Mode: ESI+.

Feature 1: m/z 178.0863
91.0543 = 0.46 [C7H7+ loss of C3H5NO2]; 94.0651 = 0.08 [C6H8N+ loss of C4H4O2]; 95.0491 = 0.06 [C6H7O+ loss of C4H5NO]; 108.0444 = 0.06 [C6H6NO+ loss of C4H6O]; 109.0285 = 0.22 [C6H5O2+ loss of C4H7N]; 110.0601 = 0.09 [C6H8NO+ loss of C4H4O]; 117.0699 = 0.11 [C9H9+ loss of CH3NO2]; 119.0492 = 0.88 [C8H7O+ loss of C2H5NO]; 122.0600 = 0.25 [C7H8NO+ loss of C3H4O]; 122.0964 = 0.07 [C8H12N+ loss of C2O2]; 132.0807 = 0.08 [C9H10N+ loss of CH2O2]; 135.0804 = 0.06 [C9H11O+ loss of HNCO]; 136.0758 = 0.09 [C8H10NO+ loss of C2H2O]; 150.0549 = 0.11 [C8H8NO2+ loss of C2H4]; 150.0914 = 0.23 [C9H12NO+ loss of CO]; 160.0757 = 0.08 [C10H10NO+ loss of H2O]; 172.9418 = 0.17; 178.0864 = 1.00 [C10H12NO2+ (precursor)]
Assignment: Ion formula C10H12NO2+; adduct and structure open. RT = 5.4 min

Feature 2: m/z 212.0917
81.0337 = 0.19 [C5H5O+]; 83.0493 = 0.24 [C5H7O+]; 86.0602 = 0.77 [C4H8NO+]; 87.0442 = 0.24 [C4H7O2+]; 98.0602 = 0.46 [C5H8NO+]; 110.0965 = 0.16 [C7H12N+]; 111.0441 = 0.57 [C6H7O2+]; 124.0760 = 0.18 [C7H10NO+ loss of C3H4O3]; 127.0390 = 0.58 [C6H7O3+ loss of C4H7NO]; 136.0757 = 0.63 [C8H10NO+ loss of C2H4O3]; 138.0914 = 0.33 [C8H12NO+ loss of C2H2O3]; 152.0707 = 0.65 [C8H10NO2+ loss of C2H4O2]; 166.0864 = 0.65 [C9H12NO2+ loss of CH2O2]; 170.0814 = 0.16 [C8H12NO3+ loss of C2H2O]; 184.0971 = 0.22 [C9H14NO3+ loss of CO]; 194.0813 = 0.73 [C10H12NO3+ loss of H2O]; 194.1176 = 0.16; 212.0915 = 1.00 [C10H14NO4+ (precursor)]
Assignment: Ion formula C10H14NO4+; adduct and structure open. RT = 5.4 min

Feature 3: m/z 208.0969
81.0337 = 0.10 [C5H5O+]; 83.0494 = 0.07 [C5H7O+]; 94.0652 = 0.09 [C6H8N+]; 106.0651 = 0.06 [C7H8N+]; 118.0650 = 0.10 [C8H8N+ loss of C3H6O3]; 120.0809 = 0.09 [C8H10N+ loss of C3H4O3]; 122.0602 = 0.10 [C7H8NO+ loss of C4H6O2]; 134.0600 = 0.14 [C8H8NO+ loss of C3H6O2]; 134.0965 = 0.17 [C9H12N+ loss of C2H2O3]; 146.0600 = 0.09 [C9H8NO+ loss of C2H6O2]; 148.0757 = 0.13 [C9H10NO+ loss of C2H4O2]; 149.0599 = 0.07 [C9H9O2+ loss of C2H5NO]; 162.0914 = 0.39 [C10H12NO+ loss of CH2O2]; 180.1019 = 0.21 [C10H14NO2+ loss of CO]; 184.9695 = 0.09; 190.0863 = 0.41 [C11H12NO2+ loss of H2O]; 203.9388 = 0.08; 208.0969 = 1.00 [C11H14NO3+ (precursor)]
Assignment: Ion formula C11H14NO3+; adduct and structure open. RT = 5.4 min

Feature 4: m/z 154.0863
70.0654 = 0.05 [C4H8N+ loss of C4H4O2]; 80.0496 = 0.11 [C5H6N+ loss of C3H6O2]; 86.0602 = 0.09 [C4H8NO+ loss of C4H4O]; 87.0442 = 0.25 [C4H7O2+ loss of C4H5N]; 94.0652 = 0.08 [C6H8N+ loss of C2H4O2]; 96.0808 = 0.14 [C6H10N+ loss of C2H2O2]; 98.0601 = 0.43 [C5H8NO+ loss of C3H4O]; 108.0445 = 0.15 [C6H6NO+ loss of C2H6O]; 108.0808 = 0.36 [C7H10N+ loss of CH2O2]; 109.0649 = 0.04; 110.0602 = 0.07 [C6H8NO+ loss of C2H4O]; 111.0441 = 0.05 [C6H7O2+ loss of C2H5N]; 112.0758 = 0.08 [C6H10NO+ loss of C2H2O]; 118.0651 = 0.09 [C8H8N+ loss of 2 H2O]; 126.0551 = 0.13 [C6H8NO2+ loss of C2H4]; 126.0914 = 0.87 [C7H12NO+ loss of CO]; 136.0758 = 1.00 [C8H10NO+ loss of H2O]; 154.0863 = 0.99 [C8H12NO2+ (precursor)]
Assignment: Ion formula C8H12NO2+; adduct and structure open. RT = 5.4 min

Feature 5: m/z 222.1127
91.0543 = 0.39 [C7H7+]; 95.0491 = 0.01; 107.0492 = 0.07 [C7H7O+]; 118.0414 = 0.12 [C8H6O+•]; 119.0493 = 0.61 [C8H7O+]; 135.0442 = 0.35 [C8H7O2+ loss of C4H9NO]; 138.0549 = 0.02; 148.0758 = 0.02; 162.0914 = 0.01; 163.0392 = 0.14 [C9H7O3+ loss of C3H9N]; 176.0712 = 0.02; 176.1072 = 0.02; 178.1228 = 0.49 [C11H16NO+ loss of CO2]; 194.0811 = 0.01; 194.1178 = 0.02; 204.0659 = 0.03; 204.1022 = 0.03 [C12H14NO2+ loss of H2O]; 222.1128 = 1.00 [C12H16NO3+ (precursor)]
Assignment: Ion formula C12H16NO3+; adduct and structure open. RT = 5.4 min

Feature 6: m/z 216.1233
81.0337 = 0.02 [C5H5O+]; 84.0809 = 0.05 [C5H10N+]; 86.0602 = 0.04 [C4H8NO+]; 87.0442 = 0.30 [C4H7O2+]; 94.0650 = 0.03 [C6H8N+]; 95.0491 = 0.02 [C6H7O+]; 98.0601 = 0.04 [C5H8NO+]; 112.0758 = 0.12 [C6H10NO+]; 126.0918 = 0.03 [C7H12NO+ loss of C3H6O3]; 128.0705 = 0.02 [C6H10NO2+ loss of C4H8O2]; 130.0864 = 0.09 [C6H12NO2+ loss of C4H6O2]; 156.1019 = 0.02 [C8H14NO2+ loss of C2H4O2]; 170.1178 = 0.06 [C9H16NO2+ loss of CH2O2]; 180.1023 = 0.02 [C10H14NO2+ loss of 2 H2O]; 188.0712 = 0.02; 198.1126 = 0.18 [C10H16NO3+ loss of H2O]; 198.1482 = 0.02; 216.1234 = 1.00 [C10H18NO4+ (precursor)]
Assignment: Likely formula C10H17NO4 ([M+H]+, ion C10H18NO4+). RT = 5.4 min

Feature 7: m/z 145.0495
71.0495 = 0.27 [C4H7O+ loss of C2H2O3]; 81.0337 = 0.10 [C5H5O+ loss of CH2O2 + H2O]; 85.0285 = 0.08 [C4H5O2+ loss of C2H4O2]; 87.0078 = 0.02; 99.0441 = 1.00 [C5H7O2+ loss of CH2O2]; 122.0194 = 0.03; 127.0390 = 0.21 [C6H7O3+ loss of H2O]; 145.0496 = 0.17 [C6H9O4+ (precursor)]
Assignment: Ion formula C6H9O4+; adduct and structure open. RT = 5.4 min

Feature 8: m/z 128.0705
71.0496 = 0.02; 72.0528 = 0.02; 80.0497 = 0.04 [C5H6N+ loss of CH4O2]; 81.0338 = 0.02; 82.0370 = 0.09; 82.0653 = 0.58 [C5H8N+ loss of CH2O2]; 83.0493 = 0.07 [C5H7O+ loss of CH3NO]; 84.0446 = 0.05 [C4H6NO+ loss of C2H4O]; 86.0602 = 0.05 [C4H8NO+ loss of C2H2O]; 100.0244 = 0.05; 100.0473 = 0.05; 100.0757 = 0.18 [C5H10NO+ loss of CO]; 105.0033 = 0.08; 110.0318 = 0.18; 110.0601 = 0.22 [C6H8NO+ loss of H2O]; 111.0442 = 0.05 [C6H7O2+ loss of NH3]; 118.0350 = 0.02; 128.0706 = 1.00 [C6H10NO2+ (precursor)]
Assignment: Ion formula C6H10NO2+; adduct and structure open. RT = 5.4 min

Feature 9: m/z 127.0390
71.0495 = 0.11 [C4H7O+ loss of C2O2]; 81.0337 = 0.39 [C5H5O+ loss of CH2O2]; 81.0701 = 0.02; 83.0494 = 0.01; 84.9923 = 0.01 [C3HO3+ loss of C3H6]; 85.0286 = 0.03 [C4H5O2+ loss of C2H2O]; 99.0441 = 0.24 [C5H7O2+ loss of CO]; 109.0285 = 0.65 [C6H5O2+ loss of H2O]; 127.0391 = 1.00 [C6H7O3+ (precursor)]
Assignment: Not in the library, but it fragments like a known compound (Cc1cc(O)c(C)o1) offset by +13.9793 = +O -H2. Formula C6H6O3, [M+H]+. Reads as CH2 oxidized to a carbonyl. Treat the relationship as a lead only. Possibly an in-source product of scan 7. RT = 5.4 min

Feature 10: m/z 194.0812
80.0497 = 0.09 [C5H6N+]; 86.0602 = 0.08 [C4H8NO+]; 87.0441 = 0.25 [C4H7O2+]; 98.0601 = 0.22 [C5H8NO+ loss of C5H4O2]; 106.0651 = 0.11 [C7H8N+ loss of C3H4O3]; 107.0491 = 0.07 [C7H7O+ loss of C3H5NO2]; 108.0444 = 0.21 [C6H6NO+ loss of C4H6O2]; 110.0603 = 0.04 [C6H8NO+ loss of C4H4O2]; 120.0809 = 0.06 [C8H10N+ loss of C2H2O3]; 126.0551 = 0.04 [C6H8NO2+ loss of C4H4O]; 134.0601 = 0.07 [C8H8NO+ loss of C2H4O2]; 135.0441 = 0.58 [C8H7O2+ loss of C2H5NO]; 136.0758 = 0.19 [C8H10NO+ loss of C2H2O2]; 148.0757 = 0.28 [C9H10NO+ loss of CH2O2]; 152.0708 = 0.09 [C8H10NO2+ loss of C2H2O]; 166.0864 = 0.35 [C9H12NO2+ loss of CO]; 176.0707 = 0.11 [C10H10NO2+ loss of H2O]; 194.0813 = 1.00 [C10H12NO3+ (precursor)]
Assignment: Ion formula C10H12NO3+; adduct and structure open. RT = 5.5 min

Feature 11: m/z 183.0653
81.0338 = 0.13 [C5H5O+]; 81.0701 = 0.19 [C6H9+]; 91.0543 = 0.13 [C7H7+ loss of C2H4O4]; 95.0492 = 0.38 [C6H7O+ loss of C3H4O3]; 101.0234 = 0.23 [C4H5O3+ loss of C5H6O]; 109.0284 = 0.21 [C6H5O2+ loss of C3H6O2]; 109.0649 = 0.38 [C7H9O+ loss of C2H2O3]; 111.0442 = 0.39 [C6H7O2+ loss of C3H4O2]; 113.0597 = 0.20 [C6H9O2+ loss of C3H2O2]; 123.0441 = 0.47 [C7H7O2+ loss of C2H4O2]; 132.9587 = 0.14; 137.0598 = 0.61 [C8H9O2+ loss of CH2O2]; 141.0547 = 0.50 [C7H9O3+ loss of C2H2O]; 155.0707 = 0.18 [C8H11O3+ loss of CO]; 155.9749 = 0.14; 165.0549 = 0.44 [C9H9O3+ loss of H2O]; 173.0125 = 0.18; 183.0655 = 1.00 [C9H11O4+ (precursor)]
Assignment: Likely formula C9H10O4 ([M+H]+, ion C9H11O4+). RT = 5.4 min.
Ranked candidates for C9H10O4 [M+H]+: Hydroxyphenyllactic acid, O=C(O)C(O)Cc1ccc(O)cc1, p=0.14; 8-hydroxy-2,10-dioxatricyclo[5.3.1.04,11]undec-4-en-6-one, O=C1C=C2COC3OCC(O)C1C23, p=0.04; Xylobovide, C=C1C(=O)OC2C(CC)OC(=O)C12, p=0.03; none of these, p=0.79

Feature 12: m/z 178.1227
91.0543 = 0.38 [C7H7+ loss of C4H9NO]; 94.0651 = 0.06 [C6H8N+ loss of C5H8O]; 95.0492 = 0.04 [C6H7O+ loss of C5H9N]; 108.0444 = 0.05 [C6H6NO+ loss of C5H10]; 109.0285 = 0.17; 110.0600 = 0.07 [C6H8NO+ loss of C5H8]; 117.0699 = 0.09 [C9H9+ loss of C2H7NO]; 119.0492 = 0.69 [C8H7O+ loss of C3H9N]; 122.0601 = 0.20 [C7H8NO+ loss of C4H8]; 122.0965 = 0.06 [C8H12N+ loss of C3H4O]; 132.0808 = 0.07 [C9H10N+ loss of C2H6O]; 135.0804 = 0.05 [C9H11O+ loss of C2H5N]; 136.0757 = 0.08 [C8H10NO+ loss of C3H6]; 150.0549 = 0.10; 150.0914 = 0.18 [C9H12NO+ loss of C2H4]; 160.0757 = 0.08; 172.9418 = 0.13; 178.1226 = 1.00 [C11H16NO+ (precursor)]
Assignment: Ion formula C11H16NO+; adduct and structure open. RT = 5.4 min

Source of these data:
Acquired on: Q Exactive
Sample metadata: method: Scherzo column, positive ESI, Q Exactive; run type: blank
Dataset: Tomato Endophyte Positive Mode
Keywords: Tomato, Endophyte
